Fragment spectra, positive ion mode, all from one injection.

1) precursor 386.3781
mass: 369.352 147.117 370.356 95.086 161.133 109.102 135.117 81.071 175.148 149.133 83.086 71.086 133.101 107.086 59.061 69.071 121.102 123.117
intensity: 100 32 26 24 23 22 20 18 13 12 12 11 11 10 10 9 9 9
The ion is C27H48N+. Class: Steroids and steroid derivatives. Eluted at 17.3 min.
Annotated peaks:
69.071 C5H9+
71.086 C5H11+
81.071 C6H9+
83.086 C6H11+
95.086 C7H11+
107.086 C8H11+
109.102 C8H13+
121.102 C9H13+
123.117 C9H15+
133.101 C10H13+
135.117 C10H15+
147.117 C11H15+
149.133 C11H17+
161.133 C12H17+
175.148 C13H19+
369.352 C27H45+ (NH3 lost)

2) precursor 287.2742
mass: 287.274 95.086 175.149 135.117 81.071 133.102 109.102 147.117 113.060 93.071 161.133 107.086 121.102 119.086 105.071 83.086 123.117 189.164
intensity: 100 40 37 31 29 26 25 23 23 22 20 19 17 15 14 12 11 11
The ion is C21H35+. Eluted at 17.3 min.
Annotated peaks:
81.071 C6H9+
83.086 C6H11+
93.071 C7H9+ (C14H26 lost)
95.086 C7H11+ (C14H24 lost)
105.071 C8H9+ (C13H26 lost)
107.086 C8H11+ (C13H24 lost)
109.102 C8H13+ (C13H22 lost)
119.086 C9H11+ (C12H24 lost)
121.102 C9H13+ (C12H22 lost)
123.117 C9H15+ (C12H20 lost)
133.102 C10H13+ (C11H22 lost)
135.117 C10H15+ (C11H20 lost)
147.117 C11H15+ (C10H20 lost)
161.133 C12H17+ (C9H18 lost)
175.149 C13H19+ (C8H16 lost)
189.164 C14H21+ (C7H14 lost)
287.274 C21H35+ (precursor)

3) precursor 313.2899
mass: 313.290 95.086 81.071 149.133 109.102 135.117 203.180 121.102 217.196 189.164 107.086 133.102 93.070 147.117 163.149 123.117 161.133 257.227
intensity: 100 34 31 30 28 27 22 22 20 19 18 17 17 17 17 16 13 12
The ion is C23H37+. Eluted at 17.3 min.
Annotated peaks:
81.071 C6H9+
93.070 C7H9+
95.086 C7H11+
107.086 C8H11+
109.102 C8H13+
121.102 C9H13+ (C14H24 lost)
123.117 C9H15+ (C14H22 lost)
133.102 C10H13+ (C13H24 lost)
135.117 C10H15+ (C13H22 lost)
147.117 C11H15+ (C12H22 lost)
149.133 C11H17+ (C12H20 lost)
161.133 C12H17+ (C11H20 lost)
163.149 C12H19+ (C11H18 lost)
189.164 C14H21+ (C9H16 lost)
203.180 C15H23+ (C8H14 lost)
217.196 C16H25+ (C7H12 lost)
257.227 C19H29+ (C4H8 lost)
313.290 C23H37+ (precursor)

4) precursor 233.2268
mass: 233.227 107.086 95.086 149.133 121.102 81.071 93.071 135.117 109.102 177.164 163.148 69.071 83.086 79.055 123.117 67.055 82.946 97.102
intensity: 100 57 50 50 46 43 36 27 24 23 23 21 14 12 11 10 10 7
The ion is C17H29+. Eluted at 17.3 min.
Chance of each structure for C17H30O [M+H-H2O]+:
heptadeca-7,9,12-trien-6-ol, CCCCC=CCC=CC=CC(O)CCCCC, p=0.11
C=CCCCCCC(O)C=CC=CCCCCC (in silico), p=0.04
something else, p=0.85
Annotated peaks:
67.055 C5H7+ (C12H22 lost)
69.071 C5H9+ (C12H20 lost)
79.055 C6H7+ (C11H22 lost)
81.071 C6H9+ (C11H20 lost)
83.086 C6H11+ (C11H18 lost)
93.071 C7H9+ (C10H20 lost)
95.086 C7H11+ (C10H18 lost)
97.102 C7H13+ (C10H16 lost)
107.086 C8H11+ (C9H18 lost)
109.102 C8H13+ (C9H16 lost)
121.102 C9H13+ (C8H16 lost)
123.117 C9H15+ (C8H14 lost)
135.117 C10H15+ (C7H14 lost)
149.133 C11H17+ (C6H12 lost)
163.148 C12H19+ (C5H10 lost)
177.164 C13H21+ (C4H8 lost)
233.227 C17H29+ (precursor)

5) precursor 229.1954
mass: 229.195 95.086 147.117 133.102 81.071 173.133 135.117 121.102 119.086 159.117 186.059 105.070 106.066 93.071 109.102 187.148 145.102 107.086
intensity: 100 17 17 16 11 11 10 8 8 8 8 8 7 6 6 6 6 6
The ion is C17H25+. Eluted at 17.3 min.
Annotated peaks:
81.071 C6H9+ (C11H16 lost)
93.071 C7H9+ (C10H16 lost)
95.086 C7H11+ (C10H14 lost)
105.070 C8H9+ (C9H16 lost)
107.086 C8H11+ (C9H14 lost)
109.102 C8H13+ (C9H12 lost)
119.086 C9H11+ (C8H14 lost)
121.102 C9H13+ (C8H12 lost)
133.102 C10H13+ (C7H12 lost)
135.117 C10H15+ (C7H10 lost)
145.102 C11H13+ (C6H12 lost)
147.117 C11H15+ (C6H10 lost)
159.117 C12H15+ (C5H10 lost)
173.133 C13H17+ (C4H8 lost)
187.148 C14H19+ (C3H6 lost)
229.195 C17H25+ (precursor)

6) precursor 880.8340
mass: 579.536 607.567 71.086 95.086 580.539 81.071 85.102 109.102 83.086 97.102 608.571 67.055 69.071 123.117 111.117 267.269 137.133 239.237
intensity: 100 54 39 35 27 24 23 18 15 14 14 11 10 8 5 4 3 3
[M+NH4]+ of TG 52:0, C55H106O6 (rule-based lipid annotation). Only the total of carbons and double bonds is known. Eluted at 17.3 min.
Annotated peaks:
67.055 C5H7+
69.071 C5H9+
71.086 C5H11+
81.071 C6H9+
83.086 C6H11+
85.102 C6H13+
95.086 C7H11+
97.102 C7H13+
109.102 C8H13+
111.117 C8H15+
123.117 C9H15+
579.536 C37H71O4+
607.567 C39H75O4+

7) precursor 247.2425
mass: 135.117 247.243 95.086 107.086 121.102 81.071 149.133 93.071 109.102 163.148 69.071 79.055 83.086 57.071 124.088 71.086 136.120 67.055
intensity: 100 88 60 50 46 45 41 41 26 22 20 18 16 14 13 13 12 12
The ion is C18H31+. Eluted at 17.3 min.
Annotated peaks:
57.071 C4H9+ (C14H22 lost)
67.055 C5H7+ (C13H24 lost)
69.071 C5H9+ (C13H22 lost)
71.086 C5H11+ (C13H20 lost)
79.055 C6H7+ (C12H24 lost)
81.071 C6H9+ (C12H22 lost)
83.086 C6H11+ (C12H20 lost)
93.071 C7H9+ (C11H22 lost)
95.086 C7H11+ (C11H20 lost)
107.086 C8H11+ (C10H20 lost)
109.102 C8H13+ (C10H18 lost)
121.102 C9H13+ (C9H18 lost)
135.117 C10H15+ (C8H16 lost)
149.133 C11H17+ (C7H14 lost)
163.148 C12H19+ (C6H12 lost)
247.243 C18H31+ (precursor)

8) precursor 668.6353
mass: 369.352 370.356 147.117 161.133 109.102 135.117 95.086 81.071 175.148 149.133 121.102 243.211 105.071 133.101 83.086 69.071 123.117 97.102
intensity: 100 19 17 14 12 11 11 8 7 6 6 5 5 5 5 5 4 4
cholesteryl ester; CE 18:1; C45H78O2; [M+NH4]+. Eluted at 17.3 min.
Annotated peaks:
69.071 C5H9+
81.071 C6H9+
83.086 C6H11+
95.086 C7H11+
97.102 C7H13+
105.071 C8H9+
109.102 C8H13+
121.102 C9H13+
123.117 C9H15+
133.101 C10H13+
135.117 C10H15+
147.117 C11H15+
149.133 C11H17+
161.133 C12H17+
175.148 C13H19+
243.211 C18H27+
369.352 C27H45+

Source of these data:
Species: Homo sapiens
Mass spectrometer: Q-Exactive
Preparation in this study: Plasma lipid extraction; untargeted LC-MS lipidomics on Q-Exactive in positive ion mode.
Method: positive mode LC-MS, Q-Exactive
Material: plasma
Clinical group: early-stage lung cancer
Study: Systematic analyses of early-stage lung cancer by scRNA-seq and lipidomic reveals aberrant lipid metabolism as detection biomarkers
